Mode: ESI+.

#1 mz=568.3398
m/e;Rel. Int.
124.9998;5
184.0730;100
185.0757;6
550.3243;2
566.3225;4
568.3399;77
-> Ion formula C30H51NO7P+; adduct and structure open. Retention time: 4.1 min.
Annotated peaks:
  124.9998 C2H6O4P+
  184.0730 C5H15NO4P+
  568.3399 precursor

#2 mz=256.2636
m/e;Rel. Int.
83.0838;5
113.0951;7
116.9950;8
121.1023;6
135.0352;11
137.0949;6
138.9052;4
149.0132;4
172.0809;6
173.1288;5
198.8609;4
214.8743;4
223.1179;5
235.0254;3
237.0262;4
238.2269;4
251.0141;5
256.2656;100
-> No annotation. Retention time: 6.3 min.

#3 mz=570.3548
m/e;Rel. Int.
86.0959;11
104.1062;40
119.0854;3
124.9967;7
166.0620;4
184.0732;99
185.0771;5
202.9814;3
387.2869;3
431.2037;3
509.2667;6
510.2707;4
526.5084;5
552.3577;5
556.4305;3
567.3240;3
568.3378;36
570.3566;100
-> Fragments are those of a lysophosphatidylcholine. Mass fits LPC 22:5, C30H52NO7P, as [M+H]+. Retention time: 4.5 min.
Annotated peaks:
  86.0959 C5H12N+
  104.1062 C5H14NO+
  166.0620 C5H13NO3P+
  184.0732 C5H15NO4P+
  570.3566 precursor

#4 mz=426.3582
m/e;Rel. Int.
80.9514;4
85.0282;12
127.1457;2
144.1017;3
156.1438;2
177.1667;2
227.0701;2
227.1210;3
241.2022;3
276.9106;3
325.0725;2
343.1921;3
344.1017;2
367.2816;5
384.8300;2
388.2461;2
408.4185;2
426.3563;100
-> [M+H]+ of CAR 18:1, C25H47NO4 (rule-based lipid annotation). Retention time: 5.1 min.
Annotated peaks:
  85.0282 C4H5O2+
  144.1017 C7H14NO2+
  367.2816 C22H39O4+ (loss of C3H9N)
  426.3563 precursor

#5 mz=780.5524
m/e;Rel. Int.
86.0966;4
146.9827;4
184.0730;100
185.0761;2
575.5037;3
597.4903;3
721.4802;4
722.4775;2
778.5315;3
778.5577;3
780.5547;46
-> Likely formula C44H78NO8P ([M+H]+, ion C44H79NO8P+). Retention time: 11.4 min.
Annotated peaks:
  184.0730 C5H15NO4P+
  780.5547 precursor

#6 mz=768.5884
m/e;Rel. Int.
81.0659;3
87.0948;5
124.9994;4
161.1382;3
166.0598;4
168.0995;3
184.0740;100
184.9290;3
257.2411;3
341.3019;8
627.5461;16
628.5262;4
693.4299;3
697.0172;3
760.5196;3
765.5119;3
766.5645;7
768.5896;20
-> Lipid: PC O-36:4 (C44H82NO7P, [M+H]+). Retention time: 10.6 min.
Annotated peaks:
  184.0740 C12H10NO+
  341.3019 C21H41O3+
  627.5461 C38H76O4P+
  628.5262 C40H70NO4+
  768.5896 precursor

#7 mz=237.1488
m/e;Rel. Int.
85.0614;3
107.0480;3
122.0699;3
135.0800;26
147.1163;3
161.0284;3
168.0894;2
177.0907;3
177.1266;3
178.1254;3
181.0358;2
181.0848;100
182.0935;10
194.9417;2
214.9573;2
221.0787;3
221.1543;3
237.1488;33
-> Ion formula C14H21O3+; adduct and structure open. Retention time: 3.0 min.
Annotated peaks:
  135.0800 C9H11O+
  181.0848 C10H13O3+ (loss of C4H8)
  237.1488 precursor

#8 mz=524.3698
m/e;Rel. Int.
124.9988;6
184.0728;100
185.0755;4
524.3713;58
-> Ion formula C26H55NO7P+; adduct and structure open. Retention time: 5.3 min.
Annotated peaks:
  124.9988 C2H6O4P+
  184.0728 C5H15NO4P+
  524.3713 precursor

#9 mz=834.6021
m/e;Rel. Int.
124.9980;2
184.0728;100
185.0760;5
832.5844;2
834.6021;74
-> Lipid PC 40:6 (C48H84NO8P, [M+H]+); chains and positions are not fixed. Retention time: 11.4 min.
Annotated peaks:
  184.0728 C5H15NO4P+
  834.6021 precursor

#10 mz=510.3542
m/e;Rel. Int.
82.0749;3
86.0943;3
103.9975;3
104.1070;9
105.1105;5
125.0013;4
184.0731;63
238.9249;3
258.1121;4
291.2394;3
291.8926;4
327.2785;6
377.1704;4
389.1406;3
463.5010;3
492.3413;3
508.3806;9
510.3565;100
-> Fragments are those of a lysophosphatidylcholine. Mass fits LPC 17:0, C25H52NO7P, as [M+H]+. Retention time: 4.9 min.
Annotated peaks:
  103.9975 C2H2NO4+
  104.1070 C5H14NO+
  184.0731 C5H15NO4P+
  492.3413 C25H51NO6P+ (loss of H2O)
  510.3565 precursor

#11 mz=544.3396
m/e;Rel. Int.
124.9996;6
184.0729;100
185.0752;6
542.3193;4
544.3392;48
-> Likely formula C28H50NO7P ([M+H]+, ion C28H51NO7P+). Retention time: 4.0 min.
Annotated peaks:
  124.9996 C2H6O4P+
  184.0729 C5H15NO4P+
  544.3392 precursor

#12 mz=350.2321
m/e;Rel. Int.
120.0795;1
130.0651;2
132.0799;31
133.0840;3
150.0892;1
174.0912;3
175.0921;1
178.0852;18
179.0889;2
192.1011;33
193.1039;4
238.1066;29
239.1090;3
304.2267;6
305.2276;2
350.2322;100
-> Likely formula C20H31NO4 ([M+H]+, ion C20H32NO4+). Class: Carboxylic acids and derivatives. Retention time: 3.1 min.
Annotated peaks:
  130.0651 C9H8N+
  132.0799 C9H10N+
  174.0912 C11H12NO+
  178.0852 C10H12NO2+
  192.1011 C11H14NO2+
  238.1066 C12H16NO4+
  304.2267 C19H30NO2+ (loss of CH2O2)
  350.2322 precursor
Structure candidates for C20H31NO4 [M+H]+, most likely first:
  CCCCC(CC)COC(=O)CCNC(Cc1ccccc1)C(=O)O (in silico) (0.16)
  not listed (0.84)

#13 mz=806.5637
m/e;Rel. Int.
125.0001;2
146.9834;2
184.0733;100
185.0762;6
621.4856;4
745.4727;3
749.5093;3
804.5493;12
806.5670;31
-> Likely formula C46H80NO8P ([M+H]+, ion C46H81NO8P+). Class: Glycerophospholipids. Retention time: 9.1 min.
Annotated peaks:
  184.0733 C5H15NO4P+
  806.5670 precursor

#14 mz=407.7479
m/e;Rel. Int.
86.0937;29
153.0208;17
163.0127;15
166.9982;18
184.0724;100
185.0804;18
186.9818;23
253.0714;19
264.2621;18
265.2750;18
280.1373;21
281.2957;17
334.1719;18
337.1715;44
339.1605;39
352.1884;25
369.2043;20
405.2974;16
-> Not annotated. Retention time: 10.2 min.

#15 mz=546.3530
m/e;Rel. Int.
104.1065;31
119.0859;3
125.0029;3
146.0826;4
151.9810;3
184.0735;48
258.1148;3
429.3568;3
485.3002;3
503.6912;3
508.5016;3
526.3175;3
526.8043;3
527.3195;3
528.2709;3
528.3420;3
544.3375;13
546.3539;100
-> Lipid: LPC 20:3 (C28H52NO7P, [M+H]+). Retention time: 4.6 min.
Annotated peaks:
  104.1065 C5H14NO+
  119.0859 C9H11+
  485.3002 C26H46O6P+ (loss of C2H7NO)
  528.3420 C28H51NO6P+ (loss of H2O)
  546.3539 precursor

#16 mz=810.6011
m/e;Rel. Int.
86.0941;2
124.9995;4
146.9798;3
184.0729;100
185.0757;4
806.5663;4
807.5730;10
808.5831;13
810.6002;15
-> Likely formula C46H84NO8P ([M+H]+, ion C46H85NO8P+). Class: Glycerophospholipids. Retention time: 9.0 min.
Annotated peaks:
  124.9995 C2H6O4P+
  184.0729 C5H15NO4P+
  810.6002 precursor

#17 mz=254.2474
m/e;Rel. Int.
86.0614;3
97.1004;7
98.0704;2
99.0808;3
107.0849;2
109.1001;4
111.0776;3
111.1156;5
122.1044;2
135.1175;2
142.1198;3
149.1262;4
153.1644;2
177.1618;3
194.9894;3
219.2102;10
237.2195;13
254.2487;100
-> Ion formula C16H32NO+; adduct and structure open. Retention time: 5.7 min.
Annotated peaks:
  97.1004 C7H13+
  99.0808 C6H11O+
  107.0849 C8H11+
  109.1001 C8H13+
  111.1156 C8H15+
  177.1618 C13H21+ (loss of C3H11NO)
  219.2102 C16H27+ (loss of H2O + NH3)
  237.2195 C16H29O+ (loss of NH3)
  254.2487 precursor

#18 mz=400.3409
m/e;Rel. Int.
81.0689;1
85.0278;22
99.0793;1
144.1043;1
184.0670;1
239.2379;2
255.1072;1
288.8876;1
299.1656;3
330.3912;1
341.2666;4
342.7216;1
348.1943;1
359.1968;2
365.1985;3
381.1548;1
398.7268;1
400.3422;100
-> Ion formula C23H46NO4+; adduct and structure open. Retention time: 4.8 min.
Annotated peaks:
  85.0278 C4H5O2+
  99.0793 C6H11O+
  341.2666 C20H37O4+ (loss of C3H9N)
  400.3422 precursor

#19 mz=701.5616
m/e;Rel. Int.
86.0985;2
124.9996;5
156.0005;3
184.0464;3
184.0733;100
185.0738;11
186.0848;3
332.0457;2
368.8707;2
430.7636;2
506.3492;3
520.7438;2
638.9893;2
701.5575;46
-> Fragments are those of a sphingomyelin. Mass fits SM 34:2;O2, C39H77N2O6P, as [M+H]+. Retention time: 9.4 min.
Annotated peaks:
  124.9996 C2H6O4P+
  184.0733 C5H15NO4P+
  701.5575 precursor

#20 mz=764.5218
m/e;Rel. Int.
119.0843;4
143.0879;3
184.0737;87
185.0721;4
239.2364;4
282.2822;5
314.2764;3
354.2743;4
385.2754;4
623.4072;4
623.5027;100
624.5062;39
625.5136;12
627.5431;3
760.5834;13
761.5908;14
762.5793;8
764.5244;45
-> Ion formula C43H75NO8P+; adduct and structure open. Retention time: 11.0 min.
Annotated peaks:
  119.0843 C9H11+
  239.2364 C16H31O+
  354.2743 C17H41NO4P+
  623.5027 C41H67O4+
  625.5136 C41H69O4+
  764.5244 precursor

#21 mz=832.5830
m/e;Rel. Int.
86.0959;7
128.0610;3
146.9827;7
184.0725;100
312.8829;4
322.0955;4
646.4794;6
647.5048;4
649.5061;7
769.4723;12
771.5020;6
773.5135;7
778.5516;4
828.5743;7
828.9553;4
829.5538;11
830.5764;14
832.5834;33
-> Lipid PC 40:7 (C48H82NO8P, [M+H]+); chains and positions are not fixed. Retention time: 8.5 min.
Annotated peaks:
  86.0959 C5H12N+
  146.9827 C4H4O4P+
  184.0725 C5H15NO4P+
  646.4794 C35H69NO7P+
  773.5135 C45H74O8P+ (loss of C3H9N)

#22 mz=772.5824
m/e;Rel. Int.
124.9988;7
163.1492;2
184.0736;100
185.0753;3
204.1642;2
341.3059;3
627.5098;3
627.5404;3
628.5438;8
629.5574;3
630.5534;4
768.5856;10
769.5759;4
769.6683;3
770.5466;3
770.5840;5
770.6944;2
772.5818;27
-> Ion formula C43H83NO8P+; adduct and structure open. Retention time: 11.0 min.
Annotated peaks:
  124.9988 C2H6O4P+
  772.5818 precursor

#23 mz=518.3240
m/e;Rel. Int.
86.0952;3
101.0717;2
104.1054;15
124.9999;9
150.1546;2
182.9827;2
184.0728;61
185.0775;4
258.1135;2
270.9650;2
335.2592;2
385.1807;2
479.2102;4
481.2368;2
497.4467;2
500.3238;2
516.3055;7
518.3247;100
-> lysophosphatidylcholine; LPC 18:3; C26H48NO7P; [M+H]+. Retention time: 3.7 min.
Annotated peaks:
  86.0952 C5H12N+
  104.1054 C5H14NO+
  124.9999 C2H6O4P+
  184.0728 C5H15NO4P+
  518.3247 precursor

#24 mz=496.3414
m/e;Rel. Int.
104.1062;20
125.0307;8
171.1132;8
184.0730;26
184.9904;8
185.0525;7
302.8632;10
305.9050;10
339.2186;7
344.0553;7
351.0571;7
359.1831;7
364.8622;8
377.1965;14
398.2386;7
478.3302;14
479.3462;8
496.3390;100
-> lysophosphatidylcholine; LPC 16:0; C24H50NO7P; [M+H]+. Retention time: 5.0 min.
Annotated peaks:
  104.1062 C5H14NO+
  184.0730 C5H15NO4P+
  478.3302 C24H49NO6P+ (loss of H2O)
  496.3390 precursor

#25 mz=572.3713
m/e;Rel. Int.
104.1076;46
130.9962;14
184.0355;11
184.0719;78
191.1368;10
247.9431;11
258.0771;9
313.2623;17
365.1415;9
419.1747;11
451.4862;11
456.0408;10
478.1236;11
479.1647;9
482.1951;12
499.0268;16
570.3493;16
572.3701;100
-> Lipid: LPC 22:4 (C30H54NO7P, [M+H]+). Retention time: 4.9 min.
Annotated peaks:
  104.1076 C5H14NO+
  184.0355 C4H11NO5P+
  184.0719 C5H15NO4P+
  572.3701 precursor

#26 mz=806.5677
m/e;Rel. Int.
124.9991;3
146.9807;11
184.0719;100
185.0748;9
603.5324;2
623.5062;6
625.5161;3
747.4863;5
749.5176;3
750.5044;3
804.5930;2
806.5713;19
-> Likely formula C46H80NO8P ([M+H]+, ion C46H81NO8P+). Class: Glycerophospholipids. Retention time: 10.4 min.
Annotated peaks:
  184.0719 C5H15NO4P+
  806.5713 precursor

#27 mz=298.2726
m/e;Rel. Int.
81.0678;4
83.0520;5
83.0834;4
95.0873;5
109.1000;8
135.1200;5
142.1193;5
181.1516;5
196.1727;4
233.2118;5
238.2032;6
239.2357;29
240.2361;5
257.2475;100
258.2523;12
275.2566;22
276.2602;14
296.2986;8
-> Ion formula C18H36NO2+; adduct and structure open. Retention time: 7.7 min.
Annotated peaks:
  109.1000 C8H13+
  239.2357 C16H31O+ (loss of C2H5NO)
  257.2475 C16H33O2+ (loss of C2H3N)

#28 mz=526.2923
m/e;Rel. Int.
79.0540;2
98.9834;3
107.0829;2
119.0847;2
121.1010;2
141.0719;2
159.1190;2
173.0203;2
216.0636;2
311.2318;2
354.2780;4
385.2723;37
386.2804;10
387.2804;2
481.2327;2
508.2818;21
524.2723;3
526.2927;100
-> Lipid: LPE 22:6 (C27H44NO7P, [M+H]+). Retention time: 4.1 min.
Annotated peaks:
  79.0540 C6H7+
  98.9834 H4O4P+
  119.0847 C9H11+
  121.1010 C9H13+
  173.0203 C3H10O6P+
  311.2318 C15H36O4P+
  354.2780 C24H36NO+
  385.2723 C25H37O3+
  386.2804 C21H41NO3P+
  481.2327 C25H38O7P+ (loss of C2H7N)
  508.2818 C27H43NO6P+ (loss of H2O)
  526.2927 precursor

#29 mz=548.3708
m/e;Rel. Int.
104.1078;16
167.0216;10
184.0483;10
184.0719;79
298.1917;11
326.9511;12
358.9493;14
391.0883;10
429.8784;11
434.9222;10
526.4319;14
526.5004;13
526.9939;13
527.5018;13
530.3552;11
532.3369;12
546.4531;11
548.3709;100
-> Level 3: LPC 20:2 | C28H54NO7P | [M+H]+. Retention time: 5.0 min.
Annotated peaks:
  167.0216 C7H5NO4+•
  184.0719 C5H15NO4P+
  530.3552 C28H53NO6P+ (loss of H2O)
  532.3369 C27H51NO7P+ (loss of CH4)
  548.3709 precursor

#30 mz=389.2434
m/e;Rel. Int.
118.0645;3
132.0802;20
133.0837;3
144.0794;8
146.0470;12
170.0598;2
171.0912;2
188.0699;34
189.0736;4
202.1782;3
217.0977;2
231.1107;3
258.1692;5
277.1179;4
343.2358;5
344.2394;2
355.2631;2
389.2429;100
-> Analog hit: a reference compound | CCCCCCCCCNC(Cc1c[nH]c2ccccc12)C(=O)O | [M+H]+ | delta +58.0055 | +C2H2O2. (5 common, 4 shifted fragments) That gives C22H32N2O4 ([M+H]+). The link is tentative. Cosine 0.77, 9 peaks. Retention time: 3.1 min.
Annotated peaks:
  118.0645 C8H8N+
  132.0802 C9H10N+
  144.0794 C10H10N+
  146.0470 C8H6N2O+•
  170.0598 C11H8NO+
  188.0699 C11H10NO2+
  202.1782 C11H24NO2+
  258.1692 C13H24NO4+
  343.2358 C21H31N2O2+ (loss of CH2O2)
  389.2429 precursor

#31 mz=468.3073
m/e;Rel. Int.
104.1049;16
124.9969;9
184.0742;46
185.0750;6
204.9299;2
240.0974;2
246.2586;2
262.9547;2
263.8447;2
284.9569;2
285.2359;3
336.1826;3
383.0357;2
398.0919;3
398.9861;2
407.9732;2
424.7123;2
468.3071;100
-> Ion formula C22H47NO7P+; adduct and structure open. Retention time: 3.7 min.
Annotated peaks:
  184.0742 C12H10NO+
  240.0974 C8H19NO5P+
  468.3071 precursor

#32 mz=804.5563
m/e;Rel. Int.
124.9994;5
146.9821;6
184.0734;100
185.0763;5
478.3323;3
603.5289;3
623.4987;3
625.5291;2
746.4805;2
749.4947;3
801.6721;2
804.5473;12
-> Lipid PC 38:7 (C46H78NO8P, [M+H]+); chains and positions are not fixed. Retention time: 9.5 min.
Annotated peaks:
  124.9994 C2H6O4P+
  184.0734 C5H15NO4P+
  804.5473 precursor

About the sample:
Species: Mus musculus
MS platform: maXis
Health: autism spectrum disorder model
Study: CalTech murine model autism study 1st set
